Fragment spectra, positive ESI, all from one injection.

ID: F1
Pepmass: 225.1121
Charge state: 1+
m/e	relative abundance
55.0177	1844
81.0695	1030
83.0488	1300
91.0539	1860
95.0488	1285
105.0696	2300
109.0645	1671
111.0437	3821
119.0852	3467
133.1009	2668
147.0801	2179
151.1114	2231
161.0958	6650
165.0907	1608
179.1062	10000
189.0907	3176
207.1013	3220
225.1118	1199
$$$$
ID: The ion is C12H17O4+. (p = 1.00). Observed at 6.0 min.
Assigned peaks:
  225.1118 = C12H17O4+ (precursor)
  207.1013 = C12H15O3+ loss of H2O
  189.0907 = C12H13O2+ loss of 2 H2O
  179.1062 = C11H15O2+ loss of CH2O2
  165.0907 = C10H13O2+ loss of C2H4O2
  161.0958 = C11H13O+ loss of CH2O2 + H2O
  151.1114 = C10H15O+ loss of C2H2O3
  147.0801 = C10H11O+ loss of C2H6O3
  133.1009 = C10H13+ loss of C2H4O4
  119.0852 = C9H11+
  111.0437 = C6H7O2+
  109.0645 = C7H9O+
  105.0696 = C8H9+
  95.0488 = C6H7O+
  91.0539 = C7H7+
  83.0488 = C5H7O+
  81.0695 = C6H9+
  55.0177 = C3H3O+

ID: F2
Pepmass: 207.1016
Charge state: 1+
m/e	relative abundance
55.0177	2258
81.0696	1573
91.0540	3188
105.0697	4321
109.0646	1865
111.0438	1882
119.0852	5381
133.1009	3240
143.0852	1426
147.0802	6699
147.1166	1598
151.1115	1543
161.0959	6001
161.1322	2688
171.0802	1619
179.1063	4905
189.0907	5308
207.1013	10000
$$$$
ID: The ion is C12H15O3+. (p = 1.00). Observed at 6.0 min.
Assigned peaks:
  207.1013 = C12H15O3+ (precursor)
  189.0907 = C12H13O2+ loss of H2O
  179.1063 = C11H15O2+ loss of CO
  171.0802 = C12H11O+ loss of 2 H2O
  161.0959 = C11H13O+ loss of CH2O2
  151.1115 = C10H15O+ loss of C2O2
  147.0802 = C10H11O+ loss of C2H4O2
  143.0852 = C11H11+ loss of CH2O2 + H2O
  133.1009 = C10H13+ loss of C2H2O3
  119.0852 = C9H11+ loss of C3H4O3
  111.0438 = C6H7O2+ loss of C6H8O
  109.0646 = C7H9O+ loss of C5H6O2
  105.0697 = C8H9+
  91.0540 = C7H7+
  81.0696 = C6H9+
  55.0177 = C3H3O+

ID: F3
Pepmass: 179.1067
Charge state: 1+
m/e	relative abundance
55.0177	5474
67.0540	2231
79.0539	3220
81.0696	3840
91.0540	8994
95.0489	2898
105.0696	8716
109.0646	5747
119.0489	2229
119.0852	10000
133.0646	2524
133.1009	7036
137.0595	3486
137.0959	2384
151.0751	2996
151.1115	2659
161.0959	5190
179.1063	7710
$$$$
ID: The ion is C11H15O2+. (p = 1.00). Observed at 6.0 min.
Assigned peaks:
  179.1063 = C11H15O2+ (precursor)
  161.0959 = C11H13O+ loss of H2O
  151.1115 = C10H15O+ loss of CO
  151.0751 = C9H11O2+ loss of C2H4
  137.0959 = C9H13O+ loss of C2H2O
  137.0595 = C8H9O2+ loss of C3H6
  133.1009 = C10H13+ loss of CH2O2
  133.0646 = C9H9O+ loss of C2H6O
  119.0852 = C9H11+ loss of C2H4O2
  119.0489 = C8H7O+ loss of C3H8O
  109.0646 = C7H9O+ loss of C4H6O
  105.0696 = C8H9+ loss of C3H6O2
  95.0489 = C6H7O+ loss of C5H8O
  91.0540 = C7H7+ loss of C4H8O2
  81.0696 = C6H9+ loss of C5H6O2
  79.0539 = C6H7+
  67.0540 = C5H7+
  55.0177 = C3H3O+

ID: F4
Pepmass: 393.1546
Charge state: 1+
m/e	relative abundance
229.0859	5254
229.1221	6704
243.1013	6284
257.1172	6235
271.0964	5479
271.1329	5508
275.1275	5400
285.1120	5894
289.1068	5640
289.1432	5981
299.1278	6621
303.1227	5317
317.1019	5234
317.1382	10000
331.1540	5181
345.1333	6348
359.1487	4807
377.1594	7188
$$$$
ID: Best ion formula, uncertain: C20H25O8+. (p = 0.84). Observed at 6.0 min.
Assigned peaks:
  345.1333 = C19H21O6+ loss of CH4O2
  331.1540 = C19H23O5+ loss of CH2O3
  317.1382 = C18H21O5+ loss of C2H4O3
  317.1019 = C17H17O6+ loss of C3H8O2
  303.1227 = C17H19O5+ loss of C3H6O3
  299.1278 = C18H19O4+ loss of C2H6O4
  289.1432 = C17H21O4+
  289.1068 = C16H17O5+
  285.1120 = C17H17O4+
  275.1275 = C16H19O4+
  271.1329 = C17H19O3+
  271.0964 = C16H15O4+
  257.1172 = C16H17O3+
  243.1013 = C15H15O3+
  229.1221 = C15H17O2+
  229.0859 = C14H13O3+

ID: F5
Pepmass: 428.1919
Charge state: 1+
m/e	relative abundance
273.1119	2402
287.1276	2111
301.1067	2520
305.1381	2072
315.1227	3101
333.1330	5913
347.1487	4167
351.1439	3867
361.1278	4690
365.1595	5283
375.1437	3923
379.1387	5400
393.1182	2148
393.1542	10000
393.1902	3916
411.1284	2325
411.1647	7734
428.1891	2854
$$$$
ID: C20H30NO9+; most likely C20H26O9 as [M+NH4]+. No structure assigned. (p = 0.97). Observed at 6.0 min.
Assigned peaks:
  428.1891 = C20H30NO9+ (precursor)
  411.1647 = C20H27O9+ loss of NH3
  393.1542 = C20H25O8+ loss of H2O + NH3
  379.1387 = C19H23O8+ loss of CH7NO
  375.1437 = C20H23O7+ loss of 2 H2O + NH3
  365.1595 = C19H25O7+ loss of CH5NO2
  361.1278 = C19H21O7+ loss of CH9NO2
  351.1439 = C18H23O7+ loss of C2H7NO2
  347.1487 = C19H23O6+ loss of CH7NO3
  333.1330 = C18H21O6+ loss of C2H9NO3
  315.1227 = C18H19O5+
  305.1381 = C17H21O5+
  301.1067 = C17H17O5+
  287.1276 = C17H19O4+

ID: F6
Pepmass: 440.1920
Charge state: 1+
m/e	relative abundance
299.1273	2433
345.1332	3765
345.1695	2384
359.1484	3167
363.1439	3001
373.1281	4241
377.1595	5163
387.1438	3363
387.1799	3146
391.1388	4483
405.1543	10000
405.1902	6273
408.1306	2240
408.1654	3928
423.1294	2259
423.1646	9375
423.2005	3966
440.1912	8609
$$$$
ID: The ion is C21H30NO9+. (p = 1.00). Observed at 6.0 min.
Assigned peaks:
  440.1912 = C21H30NO9+ (precursor)
  423.1646 = C21H27O9+ loss of NH3
  408.1654 = C20H26NO8+ loss of CH4O
  405.1543 = C21H25O8+ loss of H2O + NH3
  391.1388 = C20H23O8+ loss of CH7NO
  387.1438 = C21H23O7+ loss of 2 H2O + NH3
  377.1595 = C20H25O7+ loss of CH5NO2
  373.1281 = C20H21O7+ loss of CH9NO2
  363.1439 = C19H23O7+ loss of C2H7NO2
  359.1484 = C20H23O6+ loss of CH7NO3
  345.1695 = C20H25O5+ loss of CH5NO4
  345.1332 = C19H21O6+ loss of C2H9NO3
  299.1273 = C18H19O4+

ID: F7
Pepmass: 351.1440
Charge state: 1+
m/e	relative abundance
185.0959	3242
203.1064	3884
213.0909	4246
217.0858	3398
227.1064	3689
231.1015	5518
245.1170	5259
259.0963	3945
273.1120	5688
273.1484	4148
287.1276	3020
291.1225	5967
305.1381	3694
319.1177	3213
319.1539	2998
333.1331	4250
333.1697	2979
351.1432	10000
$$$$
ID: The ion is C18H23O7+. (p = 1.00). Observed at 6.0 min.
Assigned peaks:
  351.1432 = C18H23O7+ (precursor)
  333.1331 = C18H21O6+ loss of H2O
  319.1177 = C17H19O6+ loss of CH4O
  305.1381 = C17H21O5+ loss of CH2O2
  291.1225 = C16H19O5+ loss of C2H4O2
  287.1276 = C17H19O4+ loss of CH2O2 + H2O
  273.1484 = C17H21O3+ loss of CH2O4
  273.1120 = C16H17O4+ loss of C2H6O3
  259.0963 = C15H15O4+ loss of C3H8O3
  245.1170 = C15H17O3+
  231.1015 = C14H15O3+
  227.1064 = C15H15O2+
  217.0858 = C13H13O3+
  213.0909 = C14H13O2+
  203.1064 = C13H15O2+
  185.0959 = C13H13O+

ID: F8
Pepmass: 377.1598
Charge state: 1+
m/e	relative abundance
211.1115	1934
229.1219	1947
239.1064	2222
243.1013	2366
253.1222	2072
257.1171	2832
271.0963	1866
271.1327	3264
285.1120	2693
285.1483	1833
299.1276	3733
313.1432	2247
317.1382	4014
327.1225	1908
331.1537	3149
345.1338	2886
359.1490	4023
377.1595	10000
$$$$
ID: The ion is C20H25O7+. (p = 1.00). Observed at 6.0 min.
Assigned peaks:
  377.1595 = C20H25O7+ (precursor)
  359.1490 = C20H23O6+ loss of H2O
  331.1537 = C19H23O5+ loss of CH2O2
  327.1225 = C19H19O5+ loss of CH6O2
  317.1382 = C18H21O5+ loss of C2H4O2
  313.1432 = C19H21O4+ loss of CH2O2 + H2O
  299.1276 = C18H19O4+ loss of C2H6O3
  285.1483 = C18H21O3+ loss of C2H4O4
  285.1120 = C17H17O4+ loss of C3H8O3
  271.1327 = C17H19O3+
  271.0963 = C16H15O4+
  257.1171 = C16H17O3+
  253.1222 = C17H17O2+
  243.1013 = C15H15O3+
  239.1064 = C16H15O2+
  229.1219 = C15H17O2+
  211.1115 = C15H15O+

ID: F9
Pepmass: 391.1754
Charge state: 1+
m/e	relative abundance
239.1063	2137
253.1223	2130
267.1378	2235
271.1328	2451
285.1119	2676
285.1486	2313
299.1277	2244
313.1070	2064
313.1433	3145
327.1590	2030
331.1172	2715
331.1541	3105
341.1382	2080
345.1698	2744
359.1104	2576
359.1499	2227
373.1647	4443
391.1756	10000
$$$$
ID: C21H27O7+; most likely C21H26O7 as [M+H]+. No structure assigned. (p = 0.92). Observed at 6.0 min.
Assigned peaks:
  391.1756 = C21H27O7+ (precursor)
  373.1647 = C21H25O6+ loss of H2O
  345.1698 = C20H25O5+ loss of CH2O2
  341.1382 = C20H21O5+ loss of CH6O2
  331.1541 = C19H23O5+ loss of C2H4O2
  331.1172 = C18H19O6+ loss of C3H8O
  327.1590 = C20H23O4+ loss of CH2O2 + H2O
  313.1433 = C19H21O4+ loss of C2H6O3
  313.1070 = C18H17O5+ loss of C3H10O2
  299.1277 = C18H19O4+ loss of C3H8O3
  285.1486 = C18H21O3+
  285.1119 = C17H17O4+
  271.1328 = C17H19O3+
  267.1378 = C18H19O2+
  253.1223 = C17H17O2+
  239.1063 = C16H15O2+

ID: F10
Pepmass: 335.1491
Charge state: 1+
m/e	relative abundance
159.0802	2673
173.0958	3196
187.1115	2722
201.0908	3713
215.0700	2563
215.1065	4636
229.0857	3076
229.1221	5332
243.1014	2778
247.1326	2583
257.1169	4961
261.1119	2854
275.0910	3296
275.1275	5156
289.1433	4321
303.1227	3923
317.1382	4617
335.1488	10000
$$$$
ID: The ion is C18H23O6+. (p = 1.00). Observed at 6.0 min.
Assigned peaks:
  335.1488 = C18H23O6+ (precursor)
  317.1382 = C18H21O5+ loss of H2O
  303.1227 = C17H19O5+ loss of CH4O
  289.1433 = C17H21O4+ loss of CH2O2
  275.1275 = C16H19O4+ loss of C2H4O2
  275.0910 = C15H15O5+ loss of C3H8O
  261.1119 = C15H17O4+ loss of C3H6O2
  257.1169 = C16H17O3+ loss of C2H6O3
  247.1326 = C15H19O3+ loss of C3H4O3
  243.1014 = C15H15O3+ loss of C3H8O3
  229.1221 = C15H17O2+
  229.0857 = C14H13O3+
  215.1065 = C14H15O2+
  215.0700 = C13H11O3+
  201.0908 = C13H13O2+
  187.1115 = C13H15O+
  173.0958 = C12H13O+
  159.0802 = C11H11O+

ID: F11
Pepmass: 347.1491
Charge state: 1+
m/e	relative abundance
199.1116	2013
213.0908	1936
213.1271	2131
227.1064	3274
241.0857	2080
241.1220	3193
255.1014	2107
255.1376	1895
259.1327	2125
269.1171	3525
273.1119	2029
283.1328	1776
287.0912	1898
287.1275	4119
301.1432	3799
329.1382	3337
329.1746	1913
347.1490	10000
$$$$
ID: The ion is C19H23O6+. May be an in-source fragment. (p = 1.00). Observed at 6.0 min.
Assigned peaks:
  347.1490 = C19H23O6+ (precursor)
  329.1382 = C19H21O5+ loss of H2O
  301.1432 = C18H21O4+ loss of CH2O2
  287.1275 = C17H19O4+ loss of C2H4O2
  287.0912 = C16H15O5+ loss of C3H8O
  283.1328 = C18H19O3+ loss of CH2O2 + H2O
  273.1119 = C16H17O4+ loss of C3H6O2
  269.1171 = C17H17O3+ loss of C2H6O3
  259.1327 = C16H19O3+ loss of C3H4O3
  255.1376 = C17H19O2+ loss of C2H4O4
  255.1014 = C16H15O3+ loss of C3H8O3
  241.1220 = C16H17O2+
  241.0857 = C15H13O3+
  227.1064 = C15H15O2+
  213.1271 = C15H17O+
  213.0908 = C14H13O2+
  199.1116 = C14H15O+

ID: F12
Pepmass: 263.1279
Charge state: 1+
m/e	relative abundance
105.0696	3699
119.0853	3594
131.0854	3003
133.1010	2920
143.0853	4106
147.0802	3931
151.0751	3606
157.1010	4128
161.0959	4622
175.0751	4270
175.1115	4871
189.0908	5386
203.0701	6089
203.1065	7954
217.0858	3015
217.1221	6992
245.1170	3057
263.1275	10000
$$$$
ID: The ion is C15H19O4+. (p = 1.00). Observed at 6.0 min.
Assigned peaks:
  263.1275 = C15H19O4+ (precursor)
  245.1170 = C15H17O3+ loss of H2O
  217.1221 = C14H17O2+ loss of CH2O2
  217.0858 = C13H13O3+ loss of C2H6O
  203.1065 = C13H15O2+ loss of C2H4O2
  203.0701 = C12H11O3+ loss of C3H8O
  189.0908 = C12H13O2+ loss of C3H6O2
  175.1115 = C12H15O+ loss of C3H4O3
  175.0751 = C11H11O2+ loss of C4H8O2
  161.0959 = C11H13O+
  157.1010 = C12H13+
  151.0751 = C9H11O2+
  147.0802 = C10H11O+
  143.0853 = C11H11+
  133.1010 = C10H13+
  131.0854 = C10H11+
  119.0853 = C9H11+
  105.0696 = C8H9+

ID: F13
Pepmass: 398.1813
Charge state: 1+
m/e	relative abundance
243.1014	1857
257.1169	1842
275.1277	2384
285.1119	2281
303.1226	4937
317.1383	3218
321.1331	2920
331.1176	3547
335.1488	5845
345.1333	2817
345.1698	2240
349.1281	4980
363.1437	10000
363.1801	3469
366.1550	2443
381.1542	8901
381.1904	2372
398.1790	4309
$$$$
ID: The ion is C19H28NO8+. (p = 1.00). Observed at 6.1 min.
Assigned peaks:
  398.1790 = C19H28NO8+ (precursor)
  381.1542 = C19H25O8+ loss of NH3
  366.1550 = C18H24NO7+ loss of CH4O
  363.1437 = C19H23O7+ loss of H2O + NH3
  349.1281 = C18H21O7+ loss of CH7NO
  345.1333 = C19H21O6+ loss of 2 H2O + NH3
  335.1488 = C18H23O6+ loss of CH5NO2
  331.1176 = C18H19O6+ loss of CH9NO2
  321.1331 = C17H21O6+ loss of C2H7NO2
  317.1383 = C18H21O5+ loss of CH7NO3
  303.1226 = C17H19O5+ loss of C2H9NO3
  285.1119 = C17H17O4+
  275.1277 = C16H19O4+
  257.1169 = C16H17O3+

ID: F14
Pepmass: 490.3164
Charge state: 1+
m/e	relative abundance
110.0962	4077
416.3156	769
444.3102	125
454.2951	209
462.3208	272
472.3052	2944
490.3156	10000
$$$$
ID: The ion is C28H44NO6+. (p = 1.00). Observed at 6.1 min.
Assigned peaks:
  490.3156 = C28H44NO6+ (precursor)
  472.3052 = C28H42NO5+ loss of H2O
  462.3208 = C27H44NO5+ loss of CO
  454.2951 = C28H40NO4+ loss of 2 H2O
  416.3156 = C26H42NO3+ loss of C2H2O3
  110.0962 = C7H12N+

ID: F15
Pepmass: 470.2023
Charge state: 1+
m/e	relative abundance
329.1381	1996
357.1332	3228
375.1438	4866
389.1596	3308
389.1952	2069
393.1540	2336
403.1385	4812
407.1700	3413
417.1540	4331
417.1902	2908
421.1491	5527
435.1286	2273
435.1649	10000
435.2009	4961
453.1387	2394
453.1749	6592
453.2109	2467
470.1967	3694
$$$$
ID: C22H32NO10+; most likely C22H28O10 as [M+NH4]+. No structure assigned. (p = 0.97). Observed at 6.1 min.
Assigned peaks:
  470.1967 = C22H32NO10+ (precursor)
  453.1749 = C22H29O10+ loss of NH3
  435.1649 = C22H27O9+ loss of H2O + NH3
  421.1491 = C21H25O9+ loss of CH7NO
  417.1540 = C22H25O8+ loss of 2 H2O + NH3
  407.1700 = C21H27O8+ loss of CH5NO2
  403.1385 = C21H23O8+ loss of CH9NO2
  393.1540 = C20H25O8+ loss of C2H7NO2
  389.1596 = C21H25O7+ loss of CH7NO3
  375.1438 = C20H23O7+ loss of C2H9NO3
  357.1332 = C20H21O6+
  329.1381 = C19H21O5+

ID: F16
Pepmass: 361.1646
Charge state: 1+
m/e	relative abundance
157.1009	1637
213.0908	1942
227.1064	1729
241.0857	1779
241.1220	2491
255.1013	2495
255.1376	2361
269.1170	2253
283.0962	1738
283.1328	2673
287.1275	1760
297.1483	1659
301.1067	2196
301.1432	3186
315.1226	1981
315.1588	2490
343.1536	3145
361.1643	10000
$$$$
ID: The ion is C20H25O6+. May be an in-source fragment. (p = 1.00). Observed at 6.1 min.
Assigned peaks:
  361.1643 = C20H25O6+ (precursor)
  343.1536 = C20H23O5+ loss of H2O
  315.1588 = C19H23O4+ loss of CH2O2
  315.1226 = C18H19O5+ loss of C2H6O
  301.1432 = C18H21O4+ loss of C2H4O2
  301.1067 = C17H17O5+ loss of C3H8O
  297.1483 = C19H21O3+ loss of CH2O2 + H2O
  287.1275 = C17H19O4+ loss of C3H6O2
  283.1328 = C18H19O3+ loss of C2H6O3
  283.0962 = C17H15O4+ loss of C3H10O2
  269.1170 = C17H17O3+ loss of C3H8O3
  255.1376 = C17H19O2+
  255.1013 = C16H15O3+
  241.1220 = C16H17O2+
  241.0857 = C15H13O3+
  227.1064 = C15H15O2+
  213.0908 = C14H13O2+
  157.1009 = C12H13+

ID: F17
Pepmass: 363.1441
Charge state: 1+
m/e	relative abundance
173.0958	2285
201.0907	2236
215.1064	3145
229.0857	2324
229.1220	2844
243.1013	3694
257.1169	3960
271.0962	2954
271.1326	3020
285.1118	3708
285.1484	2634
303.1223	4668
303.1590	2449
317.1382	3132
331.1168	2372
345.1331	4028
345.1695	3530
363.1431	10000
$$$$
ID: The ion is C19H23O7+. (p = 1.00). Observed at 6.1 min.
Assigned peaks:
  363.1431 = C19H23O7+ (precursor)
  345.1331 = C19H21O6+ loss of H2O
  331.1168 = C18H19O6+ loss of CH4O
  317.1382 = C18H21O5+ loss of CH2O2
  303.1223 = C17H19O5+ loss of C2H4O2
  285.1484 = C18H21O3+ loss of CH2O4
  285.1118 = C17H17O4+ loss of C2H6O3
  271.1326 = C17H19O3+ loss of C2H4O4
  271.0962 = C16H15O4+ loss of C3H8O3
  257.1169 = C16H17O3+
  243.1013 = C15H15O3+
  229.1220 = C15H17O2+
  229.0857 = C14H13O3+
  215.1064 = C14H15O2+
  201.0907 = C13H13O2+
  173.0958 = C12H13O+

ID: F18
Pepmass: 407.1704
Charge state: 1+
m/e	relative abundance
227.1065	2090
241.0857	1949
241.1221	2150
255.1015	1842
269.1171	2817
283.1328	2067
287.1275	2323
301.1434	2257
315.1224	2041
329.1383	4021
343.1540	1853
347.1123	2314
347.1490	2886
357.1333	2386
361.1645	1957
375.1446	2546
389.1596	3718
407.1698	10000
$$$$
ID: Best ion formula, uncertain: C21H27O8+. (p = 0.88). Observed at 6.1 min.
Assigned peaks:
  407.1698 = C21H27O8+ (precursor)
  389.1596 = C21H25O7+ loss of H2O
  361.1645 = C20H25O6+ loss of CH2O2
  357.1333 = C20H21O6+ loss of CH6O2
  347.1490 = C19H23O6+ loss of C2H4O2
  347.1123 = C18H19O7+ loss of C3H8O
  343.1540 = C20H23O5+ loss of CH2O2 + H2O
  329.1383 = C19H21O5+ loss of C2H6O3
  315.1224 = C18H19O5+ loss of C3H8O3
  301.1434 = C18H21O4+
  287.1275 = C17H19O4+
  283.1328 = C18H19O3+
  269.1171 = C17H17O3+
  255.1015 = C16H15O3+
  241.1221 = C16H17O2+
  241.0857 = C15H13O3+
  227.1065 = C15H15O2+

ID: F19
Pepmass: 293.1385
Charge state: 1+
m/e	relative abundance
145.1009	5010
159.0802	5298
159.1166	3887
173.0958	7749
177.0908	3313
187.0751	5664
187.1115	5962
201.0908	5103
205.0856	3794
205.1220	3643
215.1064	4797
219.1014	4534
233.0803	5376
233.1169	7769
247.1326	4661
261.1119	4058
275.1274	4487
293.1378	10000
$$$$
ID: The ion is C16H21O5+. (p = 1.00). Observed at 6.1 min.
Assigned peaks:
  293.1378 = C16H21O5+ (precursor)
  275.1274 = C16H19O4+ loss of H2O
  261.1119 = C15H17O4+ loss of CH4O
  247.1326 = C15H19O3+ loss of CH2O2
  233.1169 = C14H17O3+ loss of C2H4O2
  233.0803 = C13H13O4+ loss of C3H8O
  219.1014 = C13H15O3+ loss of C3H6O2
  215.1064 = C14H15O2+ loss of C2H6O3
  205.1220 = C13H17O2+ loss of C3H4O3
  205.0856 = C12H13O3+ loss of C4H8O2
  201.0908 = C13H13O2+ loss of C3H8O3
  187.1115 = C13H15O+
  187.0751 = C12H11O2+
  177.0908 = C11H13O2+
  173.0958 = C12H13O+
  159.1166 = C12H15+
  159.0802 = C11H11O+
  145.1009 = C11H13+

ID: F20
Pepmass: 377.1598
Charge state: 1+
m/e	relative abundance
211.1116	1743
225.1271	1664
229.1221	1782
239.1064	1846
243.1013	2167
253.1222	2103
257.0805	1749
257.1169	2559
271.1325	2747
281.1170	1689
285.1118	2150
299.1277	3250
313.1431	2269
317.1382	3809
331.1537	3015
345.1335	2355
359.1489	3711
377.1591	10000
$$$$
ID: The ion is C20H25O7+. (p = 1.00). Observed at 6.1 min.
Assigned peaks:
  377.1591 = C20H25O7+ (precursor)
  359.1489 = C20H23O6+ loss of H2O
  345.1335 = C19H21O6+ loss of CH4O
  331.1537 = C19H23O5+ loss of CH2O2
  317.1382 = C18H21O5+ loss of C2H4O2
  313.1431 = C19H21O4+ loss of CH2O2 + H2O
  299.1277 = C18H19O4+ loss of C2H6O3
  285.1118 = C17H17O4+ loss of C3H8O3
  281.1170 = C18H17O3+ loss of C2H8O4
  271.1325 = C17H19O3+
  257.1169 = C16H17O3+
  257.0805 = C15H13O4+
  253.1222 = C17H17O2+
  243.1013 = C15H15O3+
  239.1064 = C16H15O2+
  229.1221 = C15H17O2+
  225.1271 = C16H17O+
  211.1116 = C15H15O+

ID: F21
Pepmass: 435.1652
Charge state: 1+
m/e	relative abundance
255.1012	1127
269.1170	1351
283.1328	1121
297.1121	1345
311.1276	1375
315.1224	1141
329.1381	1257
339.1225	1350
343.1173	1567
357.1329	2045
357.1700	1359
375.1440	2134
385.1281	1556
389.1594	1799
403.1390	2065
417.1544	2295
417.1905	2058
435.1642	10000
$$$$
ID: The ion is C22H27O9+. (p = 0.98). Observed at 6.1 min.
Assigned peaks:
  435.1642 = C22H27O9+ (precursor)
  417.1544 = C22H25O8+ loss of H2O
  403.1390 = C21H23O8+ loss of CH4O
  389.1594 = C21H25O7+ loss of CH2O2
  385.1281 = C21H21O7+ loss of CH6O2
  375.1440 = C20H23O7+ loss of C2H4O2
  357.1700 = C21H25O5+ loss of CH2O4
  357.1329 = C20H21O6+ loss of C2H6O3
  343.1173 = C19H19O6+ loss of C3H8O3
  339.1225 = C20H19O5+ loss of C2H8O4
  329.1381 = C19H21O5+
  315.1224 = C18H19O5+
  311.1276 = C19H19O4+
  297.1121 = C18H17O4+
  283.1328 = C18H19O3+
  269.1170 = C17H17O3+
  255.1012 = C16H15O3+

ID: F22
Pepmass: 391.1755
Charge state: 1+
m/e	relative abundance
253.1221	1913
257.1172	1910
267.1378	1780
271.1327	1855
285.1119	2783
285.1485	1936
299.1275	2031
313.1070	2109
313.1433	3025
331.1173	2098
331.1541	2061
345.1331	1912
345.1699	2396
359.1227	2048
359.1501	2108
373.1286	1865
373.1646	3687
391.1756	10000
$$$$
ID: The ion is C21H27O7+. (p = 0.95). Observed at 6.1 min.
Assigned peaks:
  391.1756 = C21H27O7+ (precursor)
  373.1646 = C21H25O6+ loss of H2O
  345.1699 = C20H25O5+ loss of CH2O2
  345.1331 = C19H21O6+ loss of C2H6O
  331.1541 = C19H23O5+ loss of C2H4O2
  331.1173 = C18H19O6+ loss of C3H8O
  313.1433 = C19H21O4+ loss of C2H6O3
  313.1070 = C18H17O5+ loss of C3H10O2
  299.1275 = C18H19O4+ loss of C3H8O3
  285.1485 = C18H21O3+
  285.1119 = C17H17O4+
  271.1327 = C17H19O3+
  267.1378 = C18H19O2+
  257.1172 = C16H17O3+
  253.1221 = C17H17O2+

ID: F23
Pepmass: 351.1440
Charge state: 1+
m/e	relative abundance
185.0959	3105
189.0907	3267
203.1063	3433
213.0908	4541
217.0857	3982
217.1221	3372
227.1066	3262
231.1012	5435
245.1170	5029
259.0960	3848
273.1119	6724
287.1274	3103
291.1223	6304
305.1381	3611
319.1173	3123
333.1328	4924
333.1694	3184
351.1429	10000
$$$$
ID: C18H23O7+; most likely C18H22O7 as [M+H]+. No structure assigned. (p = 0.90). Observed at 6.1 min.
Assigned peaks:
  351.1429 = C18H23O7+ (precursor)
  333.1328 = C18H21O6+ loss of H2O
  319.1173 = C17H19O6+ loss of CH4O
  305.1381 = C17H21O5+ loss of CH2O2
  291.1223 = C16H19O5+ loss of C2H4O2
  287.1274 = C17H19O4+ loss of CH2O2 + H2O
  273.1119 = C16H17O4+ loss of C2H6O3
  259.0960 = C15H15O4+ loss of C3H8O3
  245.1170 = C15H17O3+
  231.1012 = C14H15O3+
  227.1066 = C15H15O2+
  217.1221 = C14H17O2+
  217.0857 = C13H13O3+
  213.0908 = C14H13O2+
  203.1063 = C13H15O2+
  189.0907 = C12H13O2+
  185.0959 = C13H13O+

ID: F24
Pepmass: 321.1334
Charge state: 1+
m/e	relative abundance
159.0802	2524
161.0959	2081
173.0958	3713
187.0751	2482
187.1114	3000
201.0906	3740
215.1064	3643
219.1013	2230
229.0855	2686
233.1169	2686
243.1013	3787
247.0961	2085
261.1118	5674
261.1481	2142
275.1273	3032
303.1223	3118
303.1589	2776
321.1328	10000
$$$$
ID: The ion is C17H21O6+. (p = 1.00). Observed at 6.1 min.
Assigned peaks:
  321.1328 = C17H21O6+ (precursor)
  303.1223 = C17H19O5+ loss of H2O
  275.1273 = C16H19O4+ loss of CH2O2
  261.1118 = C15H17O4+ loss of C2H4O2
  247.0961 = C14H15O4+ loss of C3H6O2
  243.1013 = C15H15O3+ loss of C2H6O3
  233.1169 = C14H17O3+ loss of C3H4O3
  229.0855 = C14H13O3+ loss of C3H8O3
  219.1013 = C13H15O3+
  215.1064 = C14H15O2+
  201.0906 = C13H13O2+
  187.1114 = C13H15O+
  187.0751 = C12H11O2+
  173.0958 = C12H13O+
  161.0959 = C11H13O+
  159.0802 = C11H11O+

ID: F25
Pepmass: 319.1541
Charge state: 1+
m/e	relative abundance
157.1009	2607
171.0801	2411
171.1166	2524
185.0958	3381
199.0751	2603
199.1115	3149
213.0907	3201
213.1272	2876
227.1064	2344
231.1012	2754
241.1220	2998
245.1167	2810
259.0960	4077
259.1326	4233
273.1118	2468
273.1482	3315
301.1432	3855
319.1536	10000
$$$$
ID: The ion is C18H23O5+. (p = 0.99). Observed at 6.2 min.
Assigned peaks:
  319.1536 = C18H23O5+ (precursor)
  301.1432 = C18H21O4+ loss of H2O
  273.1482 = C17H21O3+ loss of CH2O2
  273.1118 = C16H17O4+ loss of C2H6O
  259.1326 = C16H19O3+ loss of C2H4O2
  259.0960 = C15H15O4+ loss of C3H8O
  245.1167 = C15H17O3+ loss of C3H6O2
  241.1220 = C16H17O2+ loss of C2H6O3
  231.1012 = C14H15O3+ loss of C4H8O2
  227.1064 = C15H15O2+ loss of C3H8O3
  213.1272 = C15H17O+
  213.0907 = C14H13O2+
  199.1115 = C14H15O+
  199.0751 = C13H11O2+
  185.0958 = C13H13O+
  171.1166 = C13H15+
  171.0801 = C12H11O+
  157.1009 = C12H13+

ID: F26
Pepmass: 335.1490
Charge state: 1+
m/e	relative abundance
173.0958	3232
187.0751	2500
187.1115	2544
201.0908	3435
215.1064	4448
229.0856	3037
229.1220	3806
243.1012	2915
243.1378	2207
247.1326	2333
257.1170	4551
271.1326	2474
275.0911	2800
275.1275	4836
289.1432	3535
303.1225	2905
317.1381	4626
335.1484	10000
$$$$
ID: The ion is C18H23O6+. (p = 1.00). Observed at 6.2 min.
Assigned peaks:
  335.1484 = C18H23O6+ (precursor)
  317.1381 = C18H21O5+ loss of H2O
  303.1225 = C17H19O5+ loss of CH4O
  289.1432 = C17H21O4+ loss of CH2O2
  275.1275 = C16H19O4+ loss of C2H4O2
  275.0911 = C15H15O5+ loss of C3H8O
  271.1326 = C17H19O3+ loss of CH2O2 + H2O
  257.1170 = C16H17O3+ loss of C2H6O3
  247.1326 = C15H19O3+ loss of C3H4O3
  243.1378 = C16H19O2+ loss of C2H4O4
  243.1012 = C15H15O3+ loss of C3H8O3
  229.1220 = C15H17O2+
  229.0856 = C14H13O3+
  215.1064 = C14H15O2+
  201.0908 = C13H13O2+
  187.1115 = C13H15O+
  187.0751 = C12H11O2+
  173.0958 = C12H13O+

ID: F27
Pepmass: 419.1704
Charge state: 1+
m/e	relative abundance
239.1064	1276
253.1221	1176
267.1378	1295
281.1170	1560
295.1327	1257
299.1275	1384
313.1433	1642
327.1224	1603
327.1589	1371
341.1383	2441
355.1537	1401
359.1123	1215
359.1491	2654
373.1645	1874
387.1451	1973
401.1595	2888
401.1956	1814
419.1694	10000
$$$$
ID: Best ion formula, uncertain: C22H27O8+. (p = 0.88). Observed at 6.2 min.
Assigned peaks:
  419.1694 = C22H27O8+ (precursor)
  401.1595 = C22H25O7+ loss of H2O
  373.1645 = C21H25O6+ loss of CH2O2
  359.1491 = C20H23O6+ loss of C2H4O2
  359.1123 = C19H19O7+ loss of C3H8O
  355.1537 = C21H23O5+ loss of CH2O2 + H2O
  341.1383 = C20H21O5+ loss of C2H6O3
  327.1589 = C20H23O4+ loss of C2H4O4
  327.1224 = C19H19O5+ loss of C3H8O3
  313.1433 = C19H21O4+
  299.1275 = C18H19O4+
  295.1327 = C19H19O3+
  281.1170 = C18H17O3+
  267.1378 = C18H19O2+
  253.1221 = C17H17O2+
  239.1064 = C16H15O2+

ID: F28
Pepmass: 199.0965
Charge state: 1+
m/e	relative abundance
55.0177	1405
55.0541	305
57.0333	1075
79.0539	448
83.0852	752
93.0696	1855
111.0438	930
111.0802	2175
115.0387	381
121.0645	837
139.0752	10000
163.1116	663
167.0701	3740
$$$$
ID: The ion is C10H15O4+. (p = 1.00). Observed at 6.2 min.
Assigned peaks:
  167.0701 = C9H11O3+ loss of CH4O
  139.0752 = C8H11O2+ loss of C2H4O2
  121.0645 = C8H9O+ loss of C2H6O3
  111.0802 = C7H11O+ loss of C3H4O3
  111.0438 = C6H7O2+ loss of C4H8O2
  93.0696 = C7H9+
  83.0852 = C6H11+
  79.0539 = C6H7+
  57.0333 = C3H5O+
  55.0177 = C3H3O+

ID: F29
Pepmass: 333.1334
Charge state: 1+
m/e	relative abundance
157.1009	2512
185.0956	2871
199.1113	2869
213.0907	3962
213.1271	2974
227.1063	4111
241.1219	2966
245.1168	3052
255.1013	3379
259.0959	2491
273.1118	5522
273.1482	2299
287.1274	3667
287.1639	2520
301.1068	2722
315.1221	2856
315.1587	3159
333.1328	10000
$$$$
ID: The ion is C18H21O6+. (p = 0.99). Observed at 6.2 min.
Assigned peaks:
  333.1328 = C18H21O6+ (precursor)
  315.1221 = C18H19O5+ loss of H2O
  301.1068 = C17H17O5+ loss of CH4O
  287.1274 = C17H19O4+ loss of CH2O2
  273.1118 = C16H17O4+ loss of C2H4O2
  259.0959 = C15H15O4+ loss of C3H6O2
  255.1013 = C16H15O3+ loss of C2H6O3
  245.1168 = C15H17O3+ loss of C3H4O3
  241.1219 = C16H17O2+ loss of C2H4O4
  227.1063 = C15H15O2+
  213.1271 = C15H17O+
  213.0907 = C14H13O2+
  199.1113 = C14H15O+
  185.0956 = C13H13O+
  157.1009 = C12H13+

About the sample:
Acquired on: Orbitrap Fusion Lumos
Study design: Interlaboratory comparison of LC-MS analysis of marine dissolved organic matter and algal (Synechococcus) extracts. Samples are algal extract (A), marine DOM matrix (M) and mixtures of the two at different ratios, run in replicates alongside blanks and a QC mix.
Material: marine dissolved organic matter
Method: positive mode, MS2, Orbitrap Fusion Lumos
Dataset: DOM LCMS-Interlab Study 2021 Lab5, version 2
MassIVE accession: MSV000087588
